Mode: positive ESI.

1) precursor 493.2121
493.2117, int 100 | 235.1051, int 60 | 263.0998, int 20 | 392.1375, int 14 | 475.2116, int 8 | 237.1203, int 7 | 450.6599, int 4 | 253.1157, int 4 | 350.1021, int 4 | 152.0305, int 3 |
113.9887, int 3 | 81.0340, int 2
Not annotated. RT = 181 s

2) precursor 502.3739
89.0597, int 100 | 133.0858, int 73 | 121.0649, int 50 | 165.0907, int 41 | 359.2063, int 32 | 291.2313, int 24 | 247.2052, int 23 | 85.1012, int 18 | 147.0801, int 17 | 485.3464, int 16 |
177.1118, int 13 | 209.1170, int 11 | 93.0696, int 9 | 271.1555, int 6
Ion formula C27H52NO7+; adduct and structure open. Likely class: Benzene and substituted derivatives. Confidence 1.00. RT = 339 s.
Assigned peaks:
  485.3464 = C27H49O7+ (NH3 lost)
  359.2063 = C18H31O7+
  247.2052 = C17H27O+
  209.1170 = C12H17O3+
  165.0907 = C10H13O2+
  147.0801 = C10H11O+
  121.0649 = C8H9O+
  93.0696 = C7H9+
  85.1012 = C6H13+

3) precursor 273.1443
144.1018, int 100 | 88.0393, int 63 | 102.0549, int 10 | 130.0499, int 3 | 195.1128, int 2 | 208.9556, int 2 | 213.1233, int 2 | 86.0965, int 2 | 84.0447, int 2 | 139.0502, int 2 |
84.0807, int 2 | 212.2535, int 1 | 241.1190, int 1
Ion formula probably C12H21N2O5+. Likely class: Carboxylic acids and derivatives. Confidence 0.71. RT = 175 s.
Assigned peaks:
  144.1018 = C7H14NO2+
  102.0549 = C4H8NO2+
  88.0393 = C3H6NO2+

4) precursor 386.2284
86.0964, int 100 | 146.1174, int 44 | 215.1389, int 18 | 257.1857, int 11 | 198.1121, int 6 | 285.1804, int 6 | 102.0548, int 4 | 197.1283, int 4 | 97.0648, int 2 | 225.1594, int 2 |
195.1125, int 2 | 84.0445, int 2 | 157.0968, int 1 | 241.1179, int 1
Ion formula C18H32N3O6+; adduct and structure open. Likely class: Carboxylic acids and derivatives. Confidence 0.96. RT = 211 s.
Assigned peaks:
  285.1804 = C14H25N2O4+
  257.1857 = C13H25N2O3+
  215.1389 = C10H19N2O3+
  198.1121 = C10H16NO3+
  146.1174 = C7H16NO2+
  86.0964 = C5H12N+

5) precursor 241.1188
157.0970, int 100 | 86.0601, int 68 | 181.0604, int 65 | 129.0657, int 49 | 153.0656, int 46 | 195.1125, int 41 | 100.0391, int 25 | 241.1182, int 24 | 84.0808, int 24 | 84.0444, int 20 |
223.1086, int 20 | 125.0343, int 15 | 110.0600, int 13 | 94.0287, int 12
Ion formula C11H17N2O4+; adduct and structure open. Confidence 0.91. RT = 164 s.
Assigned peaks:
  241.1182 = precursor
  223.1086 = C11H15N2O3+ (H2O lost)
  195.1125 = C10H15N2O2+ (CH2O2 lost)
  181.0604 = C8H9N2O3+ (C3H8O lost)
  157.0970 = C7H13N2O2+ (C4H4O2 lost)
  153.0656 = C7H9N2O2+ (C4H8O2 lost)
  129.0657 = C5H9N2O2+
  125.0343 = C5H5N2O2+
  110.0600 = C6H8NO+
  100.0391 = C4H6NO2+
  94.0287 = C5H4NO+
  86.0601 = C4H8NO+
  84.0808 = C5H10N+
  84.0444 = C4H6NO+

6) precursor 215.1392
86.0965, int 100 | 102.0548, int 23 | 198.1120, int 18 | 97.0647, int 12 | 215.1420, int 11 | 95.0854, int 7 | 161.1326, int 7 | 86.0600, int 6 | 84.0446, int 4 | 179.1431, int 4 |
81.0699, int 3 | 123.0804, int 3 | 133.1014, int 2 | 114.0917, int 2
Ion formula C10H19N2O3+; adduct and structure open. Likely class: Carboxylic acids and derivatives. Confidence 1.00. Possibly an in-source product of scan 4. RT = 209 s.
Assigned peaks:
  198.1120 = C10H16NO3+ (NH3 lost)
  102.0548 = C4H8NO2+
  97.0647 = C6H9O+
  95.0854 = C7H11+
  86.0965 = C5H12N+
  86.0600 = C4H8NO+
  84.0446 = C4H6NO+

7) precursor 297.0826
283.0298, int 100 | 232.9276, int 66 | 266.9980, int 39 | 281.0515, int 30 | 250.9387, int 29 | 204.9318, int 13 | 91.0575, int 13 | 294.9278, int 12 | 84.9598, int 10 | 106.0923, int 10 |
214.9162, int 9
Not annotated. RT = 325 s

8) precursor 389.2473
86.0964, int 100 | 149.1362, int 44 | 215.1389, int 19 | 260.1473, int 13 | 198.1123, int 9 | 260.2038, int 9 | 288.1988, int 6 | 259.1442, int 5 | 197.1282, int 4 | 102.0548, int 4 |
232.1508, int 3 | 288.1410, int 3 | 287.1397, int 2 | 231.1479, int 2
Unknown. RT = 219 s

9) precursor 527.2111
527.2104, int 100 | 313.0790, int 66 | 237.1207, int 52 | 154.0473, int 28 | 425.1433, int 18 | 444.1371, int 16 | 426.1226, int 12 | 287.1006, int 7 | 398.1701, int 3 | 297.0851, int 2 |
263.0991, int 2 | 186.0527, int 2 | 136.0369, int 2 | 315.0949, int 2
Unassigned. RT = 163 s

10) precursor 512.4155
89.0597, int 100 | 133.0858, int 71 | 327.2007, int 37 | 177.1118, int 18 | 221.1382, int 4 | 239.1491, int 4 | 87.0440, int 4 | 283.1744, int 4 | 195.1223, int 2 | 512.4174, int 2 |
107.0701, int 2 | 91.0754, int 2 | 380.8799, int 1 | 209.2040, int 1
C26H58NO8+; most likely C26H54O8 as [M+NH4]+. No structure assigned. Likely class: Organooxygen compounds. Confidence 0.96. RT = 336 s.
Candidates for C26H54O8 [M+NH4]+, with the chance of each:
  0.30 Dodecylheptaglycol, CCCCCCCCCCCCOCCOCCOCCOCCOCCOCCOCCO
  0.05 CCCCCCCCCCC(C)OCCOCCOCCOCCOCCOCCOCCO (in silico)
  0.65 not listed
Assigned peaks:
  512.4174 = precursor
  327.2007 = C14H31O8+
  239.1491 = C10H23O6+
  221.1382 = C10H21O5+
  177.1118 = C8H17O4+
  133.0858 = C6H13O3+
  89.0597 = C4H9O2+

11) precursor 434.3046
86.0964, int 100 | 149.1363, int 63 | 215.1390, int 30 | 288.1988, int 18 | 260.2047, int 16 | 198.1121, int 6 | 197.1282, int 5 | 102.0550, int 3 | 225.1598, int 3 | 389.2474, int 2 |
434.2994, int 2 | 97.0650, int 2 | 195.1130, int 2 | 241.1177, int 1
No confident match or formula. RT = 210 s

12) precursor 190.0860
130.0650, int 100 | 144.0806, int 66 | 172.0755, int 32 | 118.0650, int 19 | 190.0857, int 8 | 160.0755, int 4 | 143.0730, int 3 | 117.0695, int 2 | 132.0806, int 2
Level 3: related to the [M+H]+ ion of Indolelactic acid, O=C(O)C(O)Cc1c[nH]c2ccccc12, with -O (-15.9949 Da). Formula C11H11NO2, [M+H]+. Treat the relationship as a lead only. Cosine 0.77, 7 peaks. RT = 186 s.
Assigned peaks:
  190.0857 = precursor
  172.0755 = C11H10NO+ (H2O lost)
  160.0755 = C10H10NO+ (CH2O lost)
  144.0806 = C10H10N+ (CH2O2 lost)
  132.0806 = C9H10N+ (C2H2O2 lost)
  130.0650 = C9H8N+ (C2H4O2 lost)
  118.0650 = C8H8N+ (C3H4O2 lost)
  117.0695 = C9H9+ (C2H3NO2 lost)

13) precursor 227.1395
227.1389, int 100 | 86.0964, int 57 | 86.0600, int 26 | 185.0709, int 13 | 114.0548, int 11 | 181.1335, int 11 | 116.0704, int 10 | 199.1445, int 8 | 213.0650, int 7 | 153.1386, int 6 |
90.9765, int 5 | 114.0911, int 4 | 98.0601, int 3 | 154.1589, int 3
C11H19N2O3+; most likely C11H18N2O3 as [M+H]+. No structure assigned. Likely class: Carboxylic acids and derivatives. Confidence 0.93. RT = 176 s.
Candidates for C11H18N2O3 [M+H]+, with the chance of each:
  0.27 CC(C)CC1NC(=O)C2C(O)CCN2C1=O
  0.12 cyclo(L-Leu-L-4-Hyp), CC(C)CC1NC(=O)C2CC(O)CN2C1=O
  0.09 cyclo(2-Hydroxy-Pro-Leu), CC(C)CC1NC(=O)C2(O)CCCN2C1=O
  0.06 CCC(C)C1NC(=O)C2C(O)CCN2C1=O
  0.06 CC(C)CC1N=C(O)C2CCC(O)N2C1=O
  0.40 not listed
Assigned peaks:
  227.1389 = precursor
  199.1445 = C10H19N2O2+ (CO lost)
  181.1335 = C10H17N2O+ (CH2O2 lost)
  153.1386 = C9H17N2+ (C2H2O3 lost)
  116.0704 = C5H10NO2+
  114.0911 = C6H12NO+
  114.0548 = C5H8NO2+
  98.0601 = C5H8NO+
  86.0964 = C5H12N+
  86.0600 = C4H8NO+

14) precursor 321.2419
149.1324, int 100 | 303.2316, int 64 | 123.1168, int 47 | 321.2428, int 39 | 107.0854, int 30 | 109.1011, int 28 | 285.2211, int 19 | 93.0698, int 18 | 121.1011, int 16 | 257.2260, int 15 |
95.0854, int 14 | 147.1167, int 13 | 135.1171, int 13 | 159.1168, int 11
Ion formula C20H33O3+; adduct and structure open. Likely class: Prenol lipids. Confidence 1.00. RT = 282 s.
Assigned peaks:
  321.2428 = precursor
  303.2316 = C20H31O2+ (H2O lost)
  285.2211 = C20H29O+ (2 H2O lost)
  257.2260 = C19H29+ (CH2O2 + H2O lost)
  159.1168 = C12H15+
  149.1324 = C11H17+
  147.1167 = C11H15+
  135.1171 = C10H15+
  123.1168 = C9H15+
  121.1011 = C9H13+
  109.1011 = C8H13+
  107.0854 = C8H11+
  95.0854 = C7H11+
  93.0698 = C7H9+

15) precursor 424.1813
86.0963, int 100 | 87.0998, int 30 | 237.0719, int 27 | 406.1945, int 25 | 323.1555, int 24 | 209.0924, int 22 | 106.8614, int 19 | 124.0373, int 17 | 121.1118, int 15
No annotation. RT = 211 s

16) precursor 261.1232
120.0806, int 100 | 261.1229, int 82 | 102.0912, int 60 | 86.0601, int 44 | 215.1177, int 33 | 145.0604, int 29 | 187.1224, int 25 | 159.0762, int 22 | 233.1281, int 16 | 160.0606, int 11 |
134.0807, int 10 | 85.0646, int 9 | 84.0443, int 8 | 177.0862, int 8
Ion formula C14H17N2O3+; adduct and structure open. Likely class: Carboxylic acids and derivatives. Confidence 1.00. RT = 165 s.
Assigned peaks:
  261.1229 = precursor
  233.1281 = C13H17N2O2+ (CO lost)
  215.1177 = C13H15N2O+ (CH2O2 lost)
  187.1224 = C12H15N2+ (C2H2O3 lost)
  159.0762 = C6H11N2O3+
  145.0604 = C5H9N2O3+
  134.0807 = C5H12NO3+
  120.0806 = C8H10N+
  102.0912 = C5H12NO+
  86.0601 = C4H8NO+
  85.0646 = C5H9O+
  84.0443 = C4H6NO+

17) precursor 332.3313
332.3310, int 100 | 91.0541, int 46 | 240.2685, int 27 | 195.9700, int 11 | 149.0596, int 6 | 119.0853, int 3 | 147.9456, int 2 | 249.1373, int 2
[M]+ of C23H42N: Benzyl-dimethyl-tetradecylammonium, CCCCCCCCCCCCCC[N+](C)(C)Cc1ccccc1, or an isomer much like it. Likely class: Benzene and substituted derivatives. Confidence 0.98. RT = 336 s.
Candidates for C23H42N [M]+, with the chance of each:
  0.98 Benzyl-dimethyl-tetradecylammonium, CCCCCCCCCCCCCC[N+](C)(C)Cc1ccccc1
  0.02 not listed
Assigned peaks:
  332.3310 = precursor
  240.2685 = C16H34N+ (C7H8 lost)
  119.0853 = C9H11+
  91.0541 = C7H7+

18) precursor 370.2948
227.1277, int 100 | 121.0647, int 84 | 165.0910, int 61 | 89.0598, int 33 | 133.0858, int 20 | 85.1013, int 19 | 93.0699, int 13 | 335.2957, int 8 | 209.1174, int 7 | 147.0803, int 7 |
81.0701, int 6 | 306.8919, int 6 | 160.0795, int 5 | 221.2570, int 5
C21H40NO4+; most likely C21H36O4 as [M+NH4]+. No structure assigned. Likely class: Phenol ethers. Confidence 0.98. RT = 340 s.
Candidates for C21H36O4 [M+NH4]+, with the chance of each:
  0.29 CCCCCCC(C)(C)c1ccc(OCCOCCOCCO)cc1
  0.71 not listed
Assigned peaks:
  227.1277 = C12H19O4+
  165.0910 = C10H13O2+
  147.0803 = C10H11O+
  121.0647 = C8H9O+
  93.0699 = C7H9+
  85.1013 = C6H13+
  81.0701 = C6H9+

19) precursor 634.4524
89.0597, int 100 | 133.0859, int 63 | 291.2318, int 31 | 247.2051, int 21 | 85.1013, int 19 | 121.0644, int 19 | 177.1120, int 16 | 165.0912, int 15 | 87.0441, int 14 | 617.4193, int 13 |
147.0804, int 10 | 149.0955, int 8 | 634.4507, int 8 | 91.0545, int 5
Putatively Nonoxynol-9 (C33H60O10, [M+NH4]+): CCCCCCCCCc1ccc(OCCOCCOCCOCCOCCOCCOCCOCCOCCO)cc1. Belongs to Benzenoids > Phenol ethers. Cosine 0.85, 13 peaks. RT = 334 s.
Assigned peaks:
  634.4507 = precursor
  291.2318 = C19H31O2+
  247.2051 = C17H27O+
  177.1120 = C8H17O4+
  165.0912 = C10H13O2+
  149.0955 = C10H13O+
  147.0804 = C10H11O+
  133.0859 = C6H13O3+
  121.0644 = C8H9O+
  91.0545 = C7H7+ benzyl/tropylium
  89.0597 = C4H9O2+
  87.0441 = C4H7O2+
  85.1013 = C6H13+

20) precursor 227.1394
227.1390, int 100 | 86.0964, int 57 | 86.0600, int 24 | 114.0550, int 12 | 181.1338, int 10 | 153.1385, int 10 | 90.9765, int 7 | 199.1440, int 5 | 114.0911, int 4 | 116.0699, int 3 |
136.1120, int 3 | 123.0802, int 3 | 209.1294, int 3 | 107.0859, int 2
Ion formula C11H19N2O3+; adduct and structure open. Likely class: Carboxylic acids and derivatives. Confidence 1.00. RT = 191 s.
Assigned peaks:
  227.1390 = precursor
  199.1440 = C10H19N2O2+ (CO lost)
  181.1338 = C10H17N2O+ (CH2O2 lost)
  153.1385 = C9H17N2+ (C2H2O3 lost)
  136.1120 = C9H14N+ (C2H5NO3 lost)
  123.0802 = C8H11O+
  116.0699 = C5H10NO2+
  114.0911 = C6H12NO+
  114.0550 = C5H8NO2+
  86.0964 = C5H12N+
  86.0600 = C4H8NO+

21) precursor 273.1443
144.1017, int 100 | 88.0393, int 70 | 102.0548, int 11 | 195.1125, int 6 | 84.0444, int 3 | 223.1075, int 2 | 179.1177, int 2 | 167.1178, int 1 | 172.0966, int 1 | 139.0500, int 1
Ion formula probably C12H21N2O5+. Likely class: Carboxylic acids and derivatives. Confidence 0.71. RT = 169 s.
Assigned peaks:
  195.1125 = C10H15N2O2+ (C2H6O3 lost)
  144.1017 = C7H14NO2+
  102.0548 = C4H8NO2+
  88.0393 = C3H6NO2+

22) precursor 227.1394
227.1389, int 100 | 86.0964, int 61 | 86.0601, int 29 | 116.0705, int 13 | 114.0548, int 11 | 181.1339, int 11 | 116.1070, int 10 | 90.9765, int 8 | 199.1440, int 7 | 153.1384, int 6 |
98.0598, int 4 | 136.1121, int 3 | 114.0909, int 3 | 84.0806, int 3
Ion formula C11H19N2O3+; adduct and structure open. Likely class: Carboxylic acids and derivatives. Confidence 1.00. RT = 185 s.
Assigned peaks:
  227.1389 = precursor
  199.1440 = C10H19N2O2+ (CO lost)
  181.1339 = C10H17N2O+ (CH2O2 lost)
  153.1384 = C9H17N2+ (C2H2O3 lost)
  136.1121 = C9H14N+ (C2H5NO3 lost)
  116.1070 = C6H14NO+
  116.0705 = C5H10NO2+
  114.0909 = C6H12NO+
  114.0548 = C5H8NO2+
  98.0598 = C5H8NO+
  86.0964 = C5H12N+
  86.0601 = C4H8NO+
  84.0806 = C5H10N+

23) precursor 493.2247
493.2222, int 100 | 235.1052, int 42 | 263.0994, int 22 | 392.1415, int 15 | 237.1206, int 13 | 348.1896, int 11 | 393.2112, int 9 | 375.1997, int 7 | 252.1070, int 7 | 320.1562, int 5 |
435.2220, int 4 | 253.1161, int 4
No confident match or formula. RT = 179 s

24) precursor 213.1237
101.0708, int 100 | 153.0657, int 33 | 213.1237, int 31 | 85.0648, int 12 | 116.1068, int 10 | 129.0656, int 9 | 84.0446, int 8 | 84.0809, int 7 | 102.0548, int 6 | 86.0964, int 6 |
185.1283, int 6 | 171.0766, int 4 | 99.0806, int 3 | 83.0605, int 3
Ion formula C10H17N2O3+; adduct and structure open. Confidence 1.00. RT = 168 s.
Assigned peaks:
  213.1237 = precursor
  185.1283 = C9H17N2O2+ (CO lost)
  153.0657 = C7H9N2O2+ (C3H8O lost)
  129.0656 = C5H9N2O2+ (C5H8O lost)
  116.1068 = C6H14NO+ (C4H3NO2 lost)
  102.0548 = C4H8NO2+
  101.0708 = C4H9N2O+
  86.0964 = C5H12N+
  85.0648 = C5H9O+
  84.0809 = C5H10N+
  84.0446 = C4H6NO+

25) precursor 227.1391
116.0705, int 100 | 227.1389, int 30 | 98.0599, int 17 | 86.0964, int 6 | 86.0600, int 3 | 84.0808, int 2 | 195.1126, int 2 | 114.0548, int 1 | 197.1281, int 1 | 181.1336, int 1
C11H19N2O3+; most likely C11H18N2O3 as [M+H]+. No structure assigned. Likely class: Carboxylic acids and derivatives. Confidence 0.75. RT = 170 s.
Assigned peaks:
  227.1389 = precursor
  116.0705 = C5H10NO2+
  98.0599 = C5H8NO+
  86.0964 = C5H12N+

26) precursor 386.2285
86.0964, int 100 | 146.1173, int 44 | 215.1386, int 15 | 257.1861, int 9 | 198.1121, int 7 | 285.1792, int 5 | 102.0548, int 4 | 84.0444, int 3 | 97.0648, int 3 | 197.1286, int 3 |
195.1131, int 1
Ion formula C18H32N3O6+; adduct and structure open. Likely class: Carboxylic acids and derivatives. Confidence 0.96. RT = 219 s.
Assigned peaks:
  257.1861 = C13H25N2O3+
  215.1386 = C10H19N2O3+
  198.1121 = C10H16NO3+
  146.1173 = C7H16NO2+
  102.0548 = C4H8NO2+
  86.0964 = C5H12N+

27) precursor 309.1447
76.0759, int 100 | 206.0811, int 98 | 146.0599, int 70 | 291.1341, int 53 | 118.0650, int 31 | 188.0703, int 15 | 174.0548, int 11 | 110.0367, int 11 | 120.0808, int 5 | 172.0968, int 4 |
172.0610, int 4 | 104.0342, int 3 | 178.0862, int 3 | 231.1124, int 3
C15H21N2O5+; most likely C15H20N2O5 as [M+H]+. No structure assigned. Confidence 0.81. RT = 166 s.
Assigned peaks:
  291.1341 = C15H19N2O4+ (H2O lost)
  206.0811 = C11H12NO3+
  188.0703 = C11H10NO2+
  174.0548 = C10H8NO2+
  146.0599 = C9H8NO+
  120.0808 = C8H10N+
  118.0650 = C8H8N+
  110.0367 = C6H6O2+•
  76.0759 = C3H10NO+

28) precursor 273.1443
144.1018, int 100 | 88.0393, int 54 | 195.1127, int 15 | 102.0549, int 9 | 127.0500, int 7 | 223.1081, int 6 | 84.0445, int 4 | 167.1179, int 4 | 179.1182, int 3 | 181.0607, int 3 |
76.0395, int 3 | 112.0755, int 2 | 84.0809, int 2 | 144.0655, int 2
Ion formula probably C12H21N2O5+. Likely class: Carboxylic acids and derivatives. Confidence 0.71. RT = 164 s.
Assigned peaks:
  223.1081 = C11H15N2O3+ (CH6O2 lost)
  195.1127 = C10H15N2O2+ (C2H6O3 lost)
  144.1018 = C7H14NO2+
  127.0500 = C5H7N2O2+
  102.0549 = C4H8NO2+
  88.0393 = C3H6NO2+
  84.0445 = C4H6NO+

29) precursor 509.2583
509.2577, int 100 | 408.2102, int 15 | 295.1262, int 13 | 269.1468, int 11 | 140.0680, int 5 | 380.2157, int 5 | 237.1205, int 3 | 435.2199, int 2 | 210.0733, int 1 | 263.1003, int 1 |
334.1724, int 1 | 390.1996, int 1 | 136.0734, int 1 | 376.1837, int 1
No confident match or formula. RT = 178 s

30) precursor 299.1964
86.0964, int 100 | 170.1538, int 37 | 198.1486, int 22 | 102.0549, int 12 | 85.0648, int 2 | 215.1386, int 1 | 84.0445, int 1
C15H27N2O4+; most likely C15H26N2O4 as [M+H]+. No structure assigned. Confidence 0.85. RT = 192 s.
Assigned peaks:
  198.1486 = C11H20NO2+
  170.1538 = C10H20NO+
  102.0549 = C4H8NO2+
  86.0964 = C5H12N+

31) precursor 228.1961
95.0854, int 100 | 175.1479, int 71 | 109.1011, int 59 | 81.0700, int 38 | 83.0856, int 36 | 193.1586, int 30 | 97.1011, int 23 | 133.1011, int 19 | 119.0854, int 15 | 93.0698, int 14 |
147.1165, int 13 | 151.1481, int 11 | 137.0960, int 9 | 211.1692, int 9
Ion formula C13H26NO2+; adduct and structure open. Likely class: Fatty Acyls. Confidence 1.00. RT = 228 s.
Assigned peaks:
  211.1692 = C13H23O2+ (NH3 lost)
  193.1586 = C13H21O+ (H2O + NH3 lost)
  175.1479 = C13H19+ (2 H2O + NH3 lost)
  151.1481 = C11H19+ (C2H7NO2 lost)
  147.1165 = C11H15+ (C2H11NO2 lost)
  133.1011 = C10H13+ (C3H13NO2 lost)
  119.0854 = C9H11+
  109.1011 = C8H13+
  97.1011 = C7H13+
  95.0854 = C7H11+
  93.0698 = C7H9+
  83.0856 = C6H11+
  81.0700 = C6H9+

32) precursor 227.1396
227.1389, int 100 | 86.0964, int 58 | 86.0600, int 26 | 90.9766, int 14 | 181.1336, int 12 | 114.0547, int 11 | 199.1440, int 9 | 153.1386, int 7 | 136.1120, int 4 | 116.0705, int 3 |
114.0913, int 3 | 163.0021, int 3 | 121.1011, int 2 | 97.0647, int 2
Ion formula C11H19N2O3+; adduct and structure open. Likely class: Carboxylic acids and derivatives. Confidence 1.00. RT = 197 s.
Assigned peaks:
  227.1389 = precursor
  199.1440 = C10H19N2O2+ (CO lost)
  181.1336 = C10H17N2O+ (CH2O2 lost)
  153.1386 = C9H17N2+ (C2H2O3 lost)
  136.1120 = C9H14N+ (C2H5NO3 lost)
  116.0705 = C5H10NO2+
  114.0913 = C6H12NO+
  114.0547 = C5H8NO2+
  86.0964 = C5H12N+
  86.0600 = C4H8NO+

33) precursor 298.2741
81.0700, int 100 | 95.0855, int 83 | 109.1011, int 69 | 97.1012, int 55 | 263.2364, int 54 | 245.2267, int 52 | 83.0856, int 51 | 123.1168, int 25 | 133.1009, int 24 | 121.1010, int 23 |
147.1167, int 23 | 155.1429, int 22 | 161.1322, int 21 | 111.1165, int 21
Ion formula C18H36NO2+; adduct and structure open. Likely class: Fatty Acyls. Confidence 1.00. RT = 317 s.
Assigned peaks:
  263.2364 = C18H31O+ (H2O + NH3 lost)
  245.2267 = C18H29+ (2 H2O + NH3 lost)
  161.1322 = C12H17+
  155.1429 = C10H19O+
  147.1167 = C11H15+
  133.1009 = C10H13+
  123.1168 = C9H15+
  121.1010 = C9H13+
  111.1165 = C8H15+
  109.1011 = C8H13+
  97.1012 = C7H13+
  95.0855 = C7H11+
  83.0856 = C6H11+
  81.0700 = C6H9+

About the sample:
Instrument: Q Exactive
Run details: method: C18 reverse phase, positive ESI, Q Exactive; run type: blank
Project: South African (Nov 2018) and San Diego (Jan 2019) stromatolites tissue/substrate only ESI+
